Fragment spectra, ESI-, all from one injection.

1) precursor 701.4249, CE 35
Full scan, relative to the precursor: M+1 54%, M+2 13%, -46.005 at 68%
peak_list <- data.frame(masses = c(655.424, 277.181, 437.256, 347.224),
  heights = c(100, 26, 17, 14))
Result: The ion is C40H61O10-. RT = 147 s.
Annotated peaks: 277.181 C17H25O3-; 347.224 C21H31O4-; 437.256 C24H37O7-; 655.424 C39H59O8- (loss of CH2O2)

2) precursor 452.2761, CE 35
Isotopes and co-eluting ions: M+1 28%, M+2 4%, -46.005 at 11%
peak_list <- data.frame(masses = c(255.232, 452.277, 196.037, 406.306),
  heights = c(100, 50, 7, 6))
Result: Fragments are those of a lysophosphatidylethanolamine. Mass fits LPE 16:0, C21H44NO7P, as [M-H]-. Branching and the place of the chain on the backbone are not determined. RT = 147 s.
Annotated peaks: 196.037 C5H11NO5P-; 255.232 C16H31O2-; 452.277 C21H43NO7P- precursor

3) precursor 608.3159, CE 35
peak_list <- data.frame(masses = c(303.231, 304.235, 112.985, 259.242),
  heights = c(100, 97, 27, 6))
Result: The ion is C26H52NNaO11P-. This ion alone may not settle the call. RT = 148 s.
Annotated peaks: 112.985 C2H2NaO4-

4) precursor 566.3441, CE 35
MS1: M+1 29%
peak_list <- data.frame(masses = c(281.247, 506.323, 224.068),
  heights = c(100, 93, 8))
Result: LPC 18:1, C26H52NO7P, [M+HCOO]-; lysophosphatidylcholine by its class-specific fragments. RT = 150 s.
Annotated peaks: 224.068 C7H15NO5P-; 281.247 C18H33O2-; 506.323 C25H49NO7P- (loss of C2H4O2)

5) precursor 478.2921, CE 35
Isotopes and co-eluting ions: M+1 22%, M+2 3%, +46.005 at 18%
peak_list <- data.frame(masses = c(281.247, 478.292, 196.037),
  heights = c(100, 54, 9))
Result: LPE 18:1, C23H46NO7P, [M-H]-; lysophosphatidylethanolamine by its class-specific fragments. The chain is known only by its carbons and double bonds. RT = 153 s.
Annotated peaks: 196.037 C5H11NO5P-; 281.247 C18H33O2-; 478.292 C23H45NO7P- precursor

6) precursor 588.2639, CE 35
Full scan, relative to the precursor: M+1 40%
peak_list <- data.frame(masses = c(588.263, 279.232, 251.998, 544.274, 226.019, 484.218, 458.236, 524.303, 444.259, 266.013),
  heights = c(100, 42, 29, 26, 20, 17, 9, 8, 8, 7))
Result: No annotation. RT = 153 s

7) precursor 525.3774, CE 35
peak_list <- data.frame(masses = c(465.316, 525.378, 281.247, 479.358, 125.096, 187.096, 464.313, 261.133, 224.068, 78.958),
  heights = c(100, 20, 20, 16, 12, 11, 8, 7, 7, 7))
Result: The ion is C30H53O7-. Class: Glycerolipids. RT = 154 s.
Annotated peaks: 125.096 C8H13O-; 187.096 C9H15O4-; 261.133 C12H21O6-; 281.247 C18H33O2-; 465.316 C27H45O6- (loss of C3H8O); 525.378 C30H53O7- precursor

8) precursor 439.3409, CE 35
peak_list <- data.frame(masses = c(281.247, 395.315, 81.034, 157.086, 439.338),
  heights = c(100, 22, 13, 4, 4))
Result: The ion is C26H47O5-. This ion alone may not settle the call. RT = 154 s.
Annotated peaks: 81.034 C5H5O-; 157.086 C8H13O3-; 281.247 C18H33O2-; 395.315 C24H43O4- (loss of C2H4O); 439.338 C26H47O5- precursor

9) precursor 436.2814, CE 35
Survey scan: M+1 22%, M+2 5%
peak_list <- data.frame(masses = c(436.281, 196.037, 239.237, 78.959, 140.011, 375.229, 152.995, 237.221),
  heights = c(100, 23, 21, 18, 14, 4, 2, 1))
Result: The ion is C21H43NO6P-. Class: Glycerophospholipids. RT = 155 s.
Annotated peaks: 78.959 O3P-; 140.011 C2H7NO4P-; 152.995 C3H6O5P-; 196.037 C5H11NO5P-; 237.221 C16H29O-; 239.237 C16H31O-; 375.229 C19H36O5P- (loss of C2H7NO); 436.281 C21H43NO6P- precursor

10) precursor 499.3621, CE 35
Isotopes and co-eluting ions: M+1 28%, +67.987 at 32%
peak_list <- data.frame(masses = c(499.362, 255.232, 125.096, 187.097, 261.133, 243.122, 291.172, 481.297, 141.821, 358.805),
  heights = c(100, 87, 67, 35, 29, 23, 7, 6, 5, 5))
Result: The ion is C28H51O7-. Class: Glycerolipids. RT = 155 s.
Annotated peaks: 125.096 C8H13O-; 187.097 C9H15O4-; 243.122 C12H19O5-; 255.232 C16H31O2-; 261.133 C12H21O6-; 499.362 C28H51O7- precursor

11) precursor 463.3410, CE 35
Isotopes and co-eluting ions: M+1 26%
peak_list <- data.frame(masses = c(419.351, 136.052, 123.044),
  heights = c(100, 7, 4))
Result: The ion is C28H47O5-. Class: Prenol lipids. RT = 156 s.
Annotated peaks: 123.044 C7H7O2-; 419.351 C27H47O3- (loss of CO2)

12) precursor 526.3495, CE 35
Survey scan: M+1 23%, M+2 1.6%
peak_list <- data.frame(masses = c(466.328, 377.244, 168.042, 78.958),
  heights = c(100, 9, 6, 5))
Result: Likely formula C24H52NO6P ([M+HCOO]-, ion C25H53NO8P-). Class: Glycerophospholipids. RT = 158 s.
Annotated peaks: 78.958 O3P-; 168.042 C4H11NO4P-; 377.244 C19H38O5P-; 466.328 C23H49NO6P- (loss of C2H4O2)

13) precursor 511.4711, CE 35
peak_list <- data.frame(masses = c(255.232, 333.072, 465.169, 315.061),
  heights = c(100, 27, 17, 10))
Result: The ion is C32H63O4-. RT = 168 s.
Annotated peaks: 255.232 C16H31O2-

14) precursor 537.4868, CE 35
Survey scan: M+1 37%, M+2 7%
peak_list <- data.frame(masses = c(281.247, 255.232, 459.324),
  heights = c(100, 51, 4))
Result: The ion is C34H65O4-. Class: Fatty Acyls. RT = 171 s.
Annotated peaks: 255.232 C16H31O2-; 281.247 C18H33O2-

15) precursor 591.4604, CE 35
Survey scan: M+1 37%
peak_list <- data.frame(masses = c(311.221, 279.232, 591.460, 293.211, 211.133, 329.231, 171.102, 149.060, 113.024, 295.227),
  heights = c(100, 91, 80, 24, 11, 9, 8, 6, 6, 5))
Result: The ion is C36H63O6-. RT = 172 s.
Annotated peaks: 113.024 C5H5O3-; 149.060 C9H9O2-; 171.102 C9H15O3-; 211.133 C12H19O3-; 279.232 C18H31O2-; 293.211 C18H29O3-; 295.227 C18H31O3-; 311.221 C18H31O4-; 329.231 C18H33O5-; 591.460 C36H63O6- precursor

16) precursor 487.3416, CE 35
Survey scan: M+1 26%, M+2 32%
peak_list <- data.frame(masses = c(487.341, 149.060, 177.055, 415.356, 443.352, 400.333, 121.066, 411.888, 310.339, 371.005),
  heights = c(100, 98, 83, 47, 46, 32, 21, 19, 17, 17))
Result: Likely formula C30H48O5 ([M-H]-, ion C30H47O5-). RT = 176 s.
Annotated peaks: 121.066 C8H9O-; 149.060 C9H9O2-; 177.055 C10H9O3-; 415.356 C28H47O2- (loss of C2O3); 443.352 C29H47O3- (loss of CO2); 487.341 C30H47O5- precursor

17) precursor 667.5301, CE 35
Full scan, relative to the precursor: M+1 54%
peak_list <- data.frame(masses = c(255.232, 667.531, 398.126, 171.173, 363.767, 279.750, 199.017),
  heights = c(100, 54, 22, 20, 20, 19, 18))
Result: Unknown. RT = 184 s

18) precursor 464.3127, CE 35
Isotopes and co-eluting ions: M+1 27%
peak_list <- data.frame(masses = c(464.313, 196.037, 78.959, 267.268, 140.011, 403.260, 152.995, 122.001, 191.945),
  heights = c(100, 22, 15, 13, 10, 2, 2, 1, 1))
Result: The ion is C23H47NO6P-. Class: Glycerophospholipids. RT = 188 s.
Annotated peaks: 78.959 O3P-; 122.001 C2H5NO3P-; 140.011 C2H7NO4P-; 152.995 C3H6O5P-; 196.037 C5H11NO5P-; 267.268 C18H35O-; 403.260 C21H40O5P- (loss of C2H7NO); 464.313 C23H47NO6P- precursor

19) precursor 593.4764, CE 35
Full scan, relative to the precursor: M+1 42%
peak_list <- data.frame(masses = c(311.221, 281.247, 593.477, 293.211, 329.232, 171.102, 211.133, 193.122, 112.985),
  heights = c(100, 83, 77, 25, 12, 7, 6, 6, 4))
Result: The ion is C36H65O6-. Class: Fatty Acyls. RT = 199 s.
Annotated peaks: 171.102 C9H15O3-; 193.122 C12H17O2-; 211.133 C12H19O3-; 281.247 C18H33O2-; 293.211 C18H29O3-; 311.221 C18H31O4-; 329.232 C18H33O5-; 593.477 C36H65O6- precursor

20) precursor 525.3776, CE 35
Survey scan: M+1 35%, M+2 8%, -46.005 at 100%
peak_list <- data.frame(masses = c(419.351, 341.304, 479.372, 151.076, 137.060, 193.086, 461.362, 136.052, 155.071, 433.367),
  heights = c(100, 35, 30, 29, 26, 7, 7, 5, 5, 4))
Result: The ion is C30H53O7-. RT = 201 s.
Annotated peaks: 137.060 C8H9O2-; 151.076 C9H11O2-; 155.071 C8H11O3-; 193.086 C11H13O3-; 341.304 C21H41O3-; 419.351 C27H47O3-; 433.367 C28H49O3- (loss of C2H4O4); 461.362 C29H49O4- (loss of CH2O2 + H2O); 479.372 C29H51O5- (loss of CH2O2)

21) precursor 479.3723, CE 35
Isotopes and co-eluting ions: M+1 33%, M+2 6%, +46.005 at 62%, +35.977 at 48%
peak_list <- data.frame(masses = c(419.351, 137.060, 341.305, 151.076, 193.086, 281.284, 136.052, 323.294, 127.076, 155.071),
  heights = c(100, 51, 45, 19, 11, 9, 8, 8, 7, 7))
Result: Best ion formula, uncertain: C29H51O5-. RT = 204 s.
Annotated peaks: 127.076 C7H11O2-; 137.060 C8H9O2-; 151.076 C9H11O2-; 155.071 C8H11O3-; 193.086 C11H13O3-; 281.284 C19H37O-; 323.294 C21H39O2-; 341.305 C21H41O3-; 419.351 C27H47O3- (loss of C2H4O2)

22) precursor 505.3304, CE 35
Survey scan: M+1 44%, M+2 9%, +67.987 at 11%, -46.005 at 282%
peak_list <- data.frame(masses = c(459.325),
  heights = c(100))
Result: The ion is C33H45O4-. RT = 247 s.
Annotated peaks: 459.325 C32H43O2- (loss of CH2O2)

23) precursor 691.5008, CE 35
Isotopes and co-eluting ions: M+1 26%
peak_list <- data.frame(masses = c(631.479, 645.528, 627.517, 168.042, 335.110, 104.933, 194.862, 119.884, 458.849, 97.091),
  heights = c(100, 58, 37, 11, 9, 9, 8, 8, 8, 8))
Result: Level 3: SM 30:1;O2 | C35H71N2O6P | [M+HCOO]-. Only the total of carbons and double bonds is known. RT = 252 s.
Annotated peaks: 168.042 C4H11NO4P-; 631.479 C34H68N2O6P- (loss of C2H4O2)

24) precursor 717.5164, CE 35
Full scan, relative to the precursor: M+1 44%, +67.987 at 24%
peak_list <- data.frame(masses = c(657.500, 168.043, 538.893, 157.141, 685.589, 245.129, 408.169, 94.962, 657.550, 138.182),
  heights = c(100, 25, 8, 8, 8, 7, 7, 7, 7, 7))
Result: Fragments are those of a sphingomyelin. Mass fits SM 32:2;O2, C37H73N2O6P, as [M+HCOO]-. Sum composition; the individual chains are not resolved. RT = 258 s

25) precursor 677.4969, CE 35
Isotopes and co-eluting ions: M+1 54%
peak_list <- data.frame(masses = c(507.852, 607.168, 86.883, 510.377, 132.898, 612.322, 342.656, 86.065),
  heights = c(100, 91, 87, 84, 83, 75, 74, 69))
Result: Not annotated. RT = 285 s

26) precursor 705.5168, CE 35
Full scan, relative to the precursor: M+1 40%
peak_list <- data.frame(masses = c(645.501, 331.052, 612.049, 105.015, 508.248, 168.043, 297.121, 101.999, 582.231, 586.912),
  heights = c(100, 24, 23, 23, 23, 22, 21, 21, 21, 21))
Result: Lipid: SM 31:1;O2 (C36H73N2O6P, [M+HCOO]-). Sum composition; the individual chains are not resolved. RT = 288 s.
Annotated peaks: 168.043 C4H11NO4P-

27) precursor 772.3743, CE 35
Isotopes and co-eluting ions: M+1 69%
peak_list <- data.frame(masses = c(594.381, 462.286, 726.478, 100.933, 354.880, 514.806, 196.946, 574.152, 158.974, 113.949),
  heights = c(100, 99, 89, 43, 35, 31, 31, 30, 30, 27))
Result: No annotation. RT = 308 s

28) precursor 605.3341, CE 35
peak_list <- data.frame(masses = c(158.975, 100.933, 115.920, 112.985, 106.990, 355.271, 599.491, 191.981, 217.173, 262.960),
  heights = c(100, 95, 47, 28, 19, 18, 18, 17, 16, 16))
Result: No annotation. RT = 313 s

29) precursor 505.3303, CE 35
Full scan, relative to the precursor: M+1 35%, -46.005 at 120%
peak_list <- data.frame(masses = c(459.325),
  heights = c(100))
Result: The ion is C33H45O4-. RT = 318 s.
Annotated peaks: 459.325 C32H43O2- (loss of CH2O2)

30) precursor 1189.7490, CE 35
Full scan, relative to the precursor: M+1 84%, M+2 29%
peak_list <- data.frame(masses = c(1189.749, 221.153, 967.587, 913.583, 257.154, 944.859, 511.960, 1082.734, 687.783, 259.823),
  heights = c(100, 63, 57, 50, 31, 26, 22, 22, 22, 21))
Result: Not annotated. RT = 324 s

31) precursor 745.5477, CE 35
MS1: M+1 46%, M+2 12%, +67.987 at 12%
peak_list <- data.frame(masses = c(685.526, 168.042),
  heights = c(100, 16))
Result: [M+HCOO]- of SM 34:2;O2, C39H77N2O6P. RT = 327 s.
Annotated peaks: 168.042 C4H11NO4P-; 685.526 C38H74N2O6P- (loss of C2H4O2)

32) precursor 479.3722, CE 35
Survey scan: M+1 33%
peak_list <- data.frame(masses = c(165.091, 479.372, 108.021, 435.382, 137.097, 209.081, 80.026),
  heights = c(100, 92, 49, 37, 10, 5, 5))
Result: Likely formula C29H52O5 ([M-H]-, ion C29H51O5-). RT = 330 s.
Annotated peaks: 137.097 C9H13O-; 165.091 C10H13O2-; 209.081 C11H13O4-; 435.382 C28H51O3- (loss of CO2); 479.372 C29H51O5- precursor

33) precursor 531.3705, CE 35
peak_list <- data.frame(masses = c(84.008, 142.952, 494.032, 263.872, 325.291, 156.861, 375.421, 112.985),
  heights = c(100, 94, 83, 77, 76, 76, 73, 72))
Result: No annotation. RT = 344 s

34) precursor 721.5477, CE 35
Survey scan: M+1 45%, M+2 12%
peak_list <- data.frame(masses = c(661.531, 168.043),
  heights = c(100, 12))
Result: [M+HCOO]- of SM 32:0;O2, C37H77N2O6P (rule-based lipid annotation). Sum composition; the individual chains are not resolved. RT = 345 s

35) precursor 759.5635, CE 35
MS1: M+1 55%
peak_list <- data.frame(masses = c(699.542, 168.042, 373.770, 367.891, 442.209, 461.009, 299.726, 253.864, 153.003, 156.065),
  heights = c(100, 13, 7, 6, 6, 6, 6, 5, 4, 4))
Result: sphingomyelin; SM 35:2;O2; C40H79N2O6P; [M+HCOO]-. RT = 361 s.
Annotated peaks: 156.065 C7H10NO3-; 168.042 C4H11NO4P-; 699.542 C39H76N2O6P- (loss of C2H4O2)

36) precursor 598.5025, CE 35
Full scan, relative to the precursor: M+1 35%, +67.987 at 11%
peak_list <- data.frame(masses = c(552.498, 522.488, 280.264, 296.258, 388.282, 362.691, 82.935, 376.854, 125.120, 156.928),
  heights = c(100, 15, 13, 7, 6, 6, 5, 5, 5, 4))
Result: The ion is C35H68NO6-. RT = 367 s.
Annotated peaks: 280.264 C18H34NO-; 296.258 C18H34NO2-; 522.488 C33H64NO3- (loss of C2H4O3); 552.498 C34H66NO4- (loss of CH2O2)

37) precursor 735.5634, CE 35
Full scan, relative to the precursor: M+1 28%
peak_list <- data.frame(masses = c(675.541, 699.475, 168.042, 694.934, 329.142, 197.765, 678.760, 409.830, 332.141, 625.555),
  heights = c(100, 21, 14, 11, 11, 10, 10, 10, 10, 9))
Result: sphingomyelin; SM 33:0;O2; C38H79N2O6P; [M+HCOO]-. Sum composition; the individual chains are not resolved. RT = 377 s.
Annotated peaks: 168.042 C4H11NO4P-; 675.541 C37H76N2O6P- (loss of C2H4O2)

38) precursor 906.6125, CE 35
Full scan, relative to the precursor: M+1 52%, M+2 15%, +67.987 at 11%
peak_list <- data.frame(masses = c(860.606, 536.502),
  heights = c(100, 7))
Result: The ion is C47H88NO15-. Class: Sphingolipids. RT = 386 s.
Annotated peaks: 536.502 C34H66NO3-; 860.606 C46H86NO13- (loss of CH2O2)

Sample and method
Organism: Homo sapiens
Mass spectrometer: Obitrap ID-X Tribrid
Sample: time: 2-10 days (fresh, pre-placement); method: HILIC, negative ESI, metabolomics; material: tibial bone; decomposition stage: Fresh; clinical group: deceased body donor
Project: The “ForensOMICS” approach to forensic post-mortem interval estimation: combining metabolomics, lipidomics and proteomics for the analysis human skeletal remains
